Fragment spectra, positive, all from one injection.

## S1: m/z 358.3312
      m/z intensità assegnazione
 269.2480      1000 C17H33O2+ (loss of C4H11NO)
 270.2518       273
 296.2980       153 C19H38NO+ (loss of C2H6O2)
 297.3013        73
 358.3295        94 C21H44NO3+ precursor
Call: The ion is C21H44NO3+. Likely class: Fatty Acyls. (p = 0.99). Observed at 7.3 min.

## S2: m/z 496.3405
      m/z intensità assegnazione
 104.1073       215 C5H14NO+
 125.0003        94 C2H6O4P+
 166.0647        27
 184.0744      1000
 185.0768        51
 258.1093        30
 313.2734        56 C19H37O3+
 478.3277        47 C24H49NO6P+ (loss of H2O)
 496.3380       100 C24H51NO7P+ precursor
Call: Fragments are those of a lysophosphatidylcholine. Mass fits LPC 16:0, C24H50NO7P, as [M+H]+. Observed at 7.6 min.

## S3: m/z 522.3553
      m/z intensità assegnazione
 104.1061       253 C5H14NO+
 125.0005        87 C2H6O4P+
 184.0740      1000
 185.0757        91
 258.1144        48
 505.3547        39
 522.3522       180 C26H53NO7P+ precursor
Call: Level 3: LPC 18:1 | C26H52NO7P | [M+H]+. Observed at 7.8 min.

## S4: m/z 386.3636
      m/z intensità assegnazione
 283.2622       156 C18H35O2+
 284.2656        25
 297.2802      1000 C19H37O2+ (loss of C4H11NO)
 298.2811       195
 299.2850        37
 324.3268       101 C21H42NO+ (loss of C2H6O2)
 325.3306        25
 386.3649        82 C23H48NO3+ precursor
Call: The ion is C23H48NO3+. Likely class: Fatty Acyls. (p = 0.91). Observed at 8.0 min.

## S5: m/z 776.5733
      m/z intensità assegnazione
 117.0927       167 C6H13O2+
 133.0863      1000
 169.1953       216 C12H25+
 175.0975       124 C8H15O4+
 177.1130       927
 213.2225       158 C14H29O+
 221.1392       267 C10H21O5+
 257.2481       251 C16H33O2+
 258.2503        86
 265.1642       167 C12H25O6+
 301.2742       246 C18H37O3+
 759.5448       374 C38H79O14+ (loss of NH3)
 760.5441       142 C37H78NO14+ (loss of CH4)
 776.5726       721 C38H82NO14+ precursor
Call: Ion C38H82NO14+, likely [M+NH4]+ of C38H78O14; structure open. Likely class: Organooxygen compounds. (p = 0.93). Observed at 8.3 min.
Possible structures for C38H78O14 [M+NH4]+ (probability): CCCCCCCCCCCCOCCOCCOCCOCCOCCOCCOCCOCCOCCOCCOCCOCCOCCO: 0.20; other: 0.80

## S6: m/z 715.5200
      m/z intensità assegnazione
 113.1325        75  C8H17+
 117.0907       121 C6H13O2+
 133.0869      1000
 169.1953       209 C12H25+
 175.0982        81 C8H15O4+
 177.1124       796
 213.2216       182 C14H29O+
 221.1372       136 C10H21O5+
 257.2479       171 C16H33O2+
 258.2495        87
 265.1680        69
 301.2741       178 C18H37O3+
 377.2356       124 C22H33O5+
 649.4530       112 C34H65O11+ (loss of C2H10O2)
Call: Ion C36H75O13+, likely [M+H]+ of C36H74O13; structure open. Likely class: Organooxygen compounds. (p = 0.90). Observed at 8.4 min.
Possible structures for C36H74O13 [M+H]+ (probability): CCCCCCCCCCCCOCCOCCOCCOCCOCCOCCOCCOCCOCCOCCOCCOCCO: 0.45; other: 0.55

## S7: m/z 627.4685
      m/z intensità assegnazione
 117.0906       137 C6H13O2+
 131.0677        64
 133.0863      1000
 169.1947       111 C12H25+
 175.0999        61
 177.1133       440
 213.2216       145 C14H29O+
 221.1398        82 C10H21O5+
 257.2495        94 C16H33O2+
 265.1596        52 C19H21O+
 301.2690        57
 333.2122        54
 333.7169        73
 459.2875        49
Call: Ion C32H67O11+, likely [M+H]+ of C32H66O11; structure open. Likely class: Organooxygen compounds. (p = 0.94). Observed at 8.4 min.
Possible structures for C32H66O11 [M+H]+ (probability): CCCCCCCCCCCCOCCOCCOCCOCCOCCOCCOCCOCCOCCOCCO: 0.45; CC(C)CC(C)CC(CC(C)C)OCCOCCOCCOCCOCCOCCOCCOCCOCCOCCO: 0.04; other: 0.51

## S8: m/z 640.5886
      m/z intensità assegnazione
 255.2331       135 C16H31O2+
 256.2368        20
 283.2647      1000 C18H35O2+
 284.2674       186
 285.2702        31
 311.2946       132 C20H39O2+
 312.3025        25
 640.5876       198 C39H78NO5+ precursor
Call: Ion formula probably C39H78NO5+. Observed at 11.6 min.

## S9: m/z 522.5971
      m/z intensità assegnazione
 270.3146        44 C18H40N+
 298.3466        20 C20H44N+
 520.5837        13
 522.5968      1000 C36H76N+ precursor
Call: The ion is C36H76N+. Likely class: Organonitrogen compounds. (p = 0.99). Observed at 12.3 min.

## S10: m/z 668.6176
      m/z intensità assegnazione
 283.2630       951 C18H35O2+
 284.2662       173
 285.2681        30
 311.2940      1000 C20H39O2+
 312.2988       198
 313.2999        41
 665.5305        54
 665.6199        38
 666.5394        39
 668.6182       332 C41H82NO5+ precursor
Call: Ion formula probably C41H82NO5+. Observed at 12.3 min.

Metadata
Study organism: Homo sapiens
Acquired on: maXis
Preparation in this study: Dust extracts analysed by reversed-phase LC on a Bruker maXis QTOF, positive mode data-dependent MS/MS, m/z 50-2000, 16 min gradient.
Health: no asthma
Material: child mattress dust
Title: Mattress Dust
